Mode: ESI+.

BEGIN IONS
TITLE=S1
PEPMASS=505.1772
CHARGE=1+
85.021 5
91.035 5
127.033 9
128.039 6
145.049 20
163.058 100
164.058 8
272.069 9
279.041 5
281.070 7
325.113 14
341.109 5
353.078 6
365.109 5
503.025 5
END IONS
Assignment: Likely formula C18H32O16 ([M+H]+, ion C18H33O16+). Elutes at 0.3 min.
Structure candidates for C18H32O16 [M+H]+, most likely first: Melezitose, OCC1OC(OC2C(O)C(CO)OC2(CO)OC2OC(CO)C(O)C(O)C2O)C(O)C(O)C1O 10% | none of these 90%
Fragment ions: 341.109 = C12H21O11+ | 325.113 = C12H21O10+ | 163.058 = C6H11O5+ | 145.049 = C6H9O4+

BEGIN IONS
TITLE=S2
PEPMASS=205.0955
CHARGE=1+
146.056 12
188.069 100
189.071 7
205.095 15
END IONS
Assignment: C11H12N2O2, seen as [M+H]+. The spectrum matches Tryptophan, NC(Cc1c[nH]c2ccccc12)C(=O)O (MSI level 2). (Indoles and derivatives). Elutes at 1.3 min.
Fragment ions: 205.095 = C11H13N2O2+ (precursor) | 188.069 = C11H10NO2+ (NH3 lost)

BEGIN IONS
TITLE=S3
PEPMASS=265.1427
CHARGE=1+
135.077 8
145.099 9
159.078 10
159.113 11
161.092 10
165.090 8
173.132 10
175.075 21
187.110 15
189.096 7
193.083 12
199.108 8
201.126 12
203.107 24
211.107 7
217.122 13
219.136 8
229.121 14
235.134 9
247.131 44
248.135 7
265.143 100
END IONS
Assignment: Ion formula C15H21O4+; adduct and structure open. Elutes at 2.1 min.
Fragment ions: 265.143 = C15H21O4+ (precursor) | 247.131 = C15H19O3+ (H2O lost) | 235.134 = C14H19O3+ (CH2O lost) | 229.121 = C15H17O2+ (2 H2O lost) | 219.136 = C14H19O2+ (CH2O2 lost) | 217.122 = C14H17O2+ (CH4O2 lost) | 203.107 = C13H15O2+ (C2H6O2 lost) | 201.126 = C14H17O+ (CH2O2 + H2O lost) | 193.083 = C11H13O3+ (C4H8O lost) | 187.110 = C13H15O+ (C2H6O3 lost) | 175.075 = C11H11O2+ (C4H10O2 lost) | 173.132 = C13H17+ (C2H4O4 lost) | 165.090 = C10H13O2+

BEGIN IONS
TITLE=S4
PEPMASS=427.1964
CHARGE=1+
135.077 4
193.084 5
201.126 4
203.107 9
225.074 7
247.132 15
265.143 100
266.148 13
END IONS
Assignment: Likely formula C21H30O9 ([M+H]+, ion C21H31O9+). Elutes at 2.2 min.
Fragment ions: 265.143 = C15H21O4+ | 247.132 = C15H19O3+ | 225.074 = C11H13O5+ | 203.107 = C13H15O2+ | 201.126 = C14H17O+ | 193.084 = C11H13O3+

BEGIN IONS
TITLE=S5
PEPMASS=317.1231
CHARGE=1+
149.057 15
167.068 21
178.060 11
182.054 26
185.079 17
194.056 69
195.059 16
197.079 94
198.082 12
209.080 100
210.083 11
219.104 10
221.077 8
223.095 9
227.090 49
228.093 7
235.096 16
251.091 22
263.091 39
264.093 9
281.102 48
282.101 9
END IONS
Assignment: Ion formula C14H21O8+; adduct and structure open. Possibly formed in the source. Elutes at 2.3 min.
Fragment ions: 281.102 = C14H17O6+ (2 H2O lost) | 263.091 = C14H15O5+ (3 H2O lost) | 251.091 = C13H15O5+ (CH6O3 lost) | 235.096 = C13H15O4+ (CH6O4 lost) | 227.090 = C11H15O5+ (C3H6O3 lost) | 223.095 = C12H15O4+ (C2H6O4 lost) | 209.080 = C11H13O4+ | 197.079 = C10H13O4+ | 185.079 = C9H13O4+

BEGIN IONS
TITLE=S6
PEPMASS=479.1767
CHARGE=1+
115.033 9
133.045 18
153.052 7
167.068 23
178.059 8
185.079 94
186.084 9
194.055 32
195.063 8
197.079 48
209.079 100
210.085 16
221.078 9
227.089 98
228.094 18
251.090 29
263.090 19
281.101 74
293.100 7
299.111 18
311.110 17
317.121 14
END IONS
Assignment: Tentative: Kelampayoside A (C20H30O13, [M+H]+), COc1cc(OC2OC(COC3OCC(O)(CO)C3O)C(O)C(O)C2O)cc(OC)c1OC, or a close isomer. Compound class: Organooxygen compounds. Elutes at 2.3 min.
Fragment ions: 311.110 = C15H19O7+ | 299.111 = C14H19O7+ | 281.101 = C14H17O6+ | 263.090 = C14H15O5+ | 251.090 = C13H15O5+ | 227.089 = C11H15O5+ | 221.078 = C12H13O4+ | 209.079 = C11H13O4+ | 197.079 = C10H13O4+ | 195.063 = C10H11O4+ | 185.079 = C9H13O4+ | 167.068 = C9H11O3+

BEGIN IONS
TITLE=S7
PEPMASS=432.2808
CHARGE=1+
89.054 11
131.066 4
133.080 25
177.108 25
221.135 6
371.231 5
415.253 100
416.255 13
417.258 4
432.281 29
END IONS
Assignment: Ion formula C18H42NO10+; adduct and structure open. Another ion of the same compound would help confirm this. Elutes at 2.5 min.
Fragment ions: 432.281 = C18H42NO10+ (precursor) | 415.253 = C18H39O10+ (NH3 lost)

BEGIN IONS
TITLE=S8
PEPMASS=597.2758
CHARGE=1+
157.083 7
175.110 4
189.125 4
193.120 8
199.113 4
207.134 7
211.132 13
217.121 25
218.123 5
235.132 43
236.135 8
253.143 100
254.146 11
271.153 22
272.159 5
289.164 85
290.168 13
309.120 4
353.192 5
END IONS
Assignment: Likely formula C26H44O15 ([M+H]+, ion C26H45O15+). Class: Fatty Acyls. Elutes at 2.6 min.
Fragment ions: 353.192 = C19H29O6+ | 309.120 = C12H21O9+ | 289.164 = C14H25O6+ | 271.153 = C14H23O5+ | 253.143 = C14H21O4+ | 235.132 = C14H19O3+ | 217.121 = C14H17O2+ | 211.132 = C12H19O3+ | 193.120 = C12H17O2+ | 189.125 = C13H17O+ | 175.110 = C12H15O+

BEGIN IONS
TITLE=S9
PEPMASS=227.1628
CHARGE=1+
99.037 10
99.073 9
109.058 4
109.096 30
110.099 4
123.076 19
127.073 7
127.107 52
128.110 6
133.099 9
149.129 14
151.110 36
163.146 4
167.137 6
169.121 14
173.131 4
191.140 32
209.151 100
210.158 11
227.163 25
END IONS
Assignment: Likely formula C13H22O3 ([M+H]+, ion C13H23O3+). Elutes at 2.7 min.
Fragment ions: 227.163 = C13H23O3+ (precursor) | 209.151 = C13H21O2+ (H2O lost) | 191.140 = C13H19O+ (2 H2O lost) | 173.131 = C13H17+ (3 H2O lost) | 169.121 = C10H17O2+ (C3H6O lost) | 163.146 = C12H19+ (CH2O2 + H2O lost) | 151.110 = C10H15O+ (C3H8O2 lost) | 127.073 = C7H11O2+

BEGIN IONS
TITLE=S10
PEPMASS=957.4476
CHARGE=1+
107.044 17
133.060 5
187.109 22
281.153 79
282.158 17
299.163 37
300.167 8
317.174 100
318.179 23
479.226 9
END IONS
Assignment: Ion formula C50H69O18+; adduct and structure open. Elutes at 2.8 min.
Structure candidates for C25H34O9 [2M+H]+, most likely first: OCC1OC(OC(CCc2ccc(O)cc2)CC(O)CCc2ccc(O)cc2)C(O)C(O)C1O 30% | none of these 70%
Fragment ions: 317.174 = C19H25O4+ | 299.163 = C19H23O3+ | 281.153 = C19H21O2+

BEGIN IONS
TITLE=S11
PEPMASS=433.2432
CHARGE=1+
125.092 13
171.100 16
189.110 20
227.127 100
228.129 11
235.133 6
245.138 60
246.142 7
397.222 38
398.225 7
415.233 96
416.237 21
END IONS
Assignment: Ion formula probably C21H37O9+. Elutes at 3.5 min.
Fragment ions: 415.233 = C21H35O8+ (H2O lost) | 397.222 = C21H33O7+ (2 H2O lost) | 245.138 = C12H21O5+ | 235.133 = C14H19O3+ | 227.127 = C12H19O4+ | 189.110 = C9H17O4+ | 171.100 = C9H15O3+

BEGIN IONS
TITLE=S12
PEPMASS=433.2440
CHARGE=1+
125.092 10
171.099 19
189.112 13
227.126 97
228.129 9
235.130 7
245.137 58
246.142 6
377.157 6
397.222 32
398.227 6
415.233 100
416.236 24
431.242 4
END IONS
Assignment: Ion formula probably C21H37O9+. Elutes at 3.5 min.
Fragment ions: 415.233 = C21H35O8+ (H2O lost) | 397.222 = C21H33O7+ (2 H2O lost) | 245.137 = C12H21O5+ | 235.130 = C14H19O3+ | 227.126 = C12H19O4+ | 189.112 = C9H17O4+ | 171.099 = C9H15O3+

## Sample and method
Sample origin: Homo sapiens
Mass spectrometer: maXis
Sample: material: skin; clinical group: healthy
Data set: DrugMetabolism
Repository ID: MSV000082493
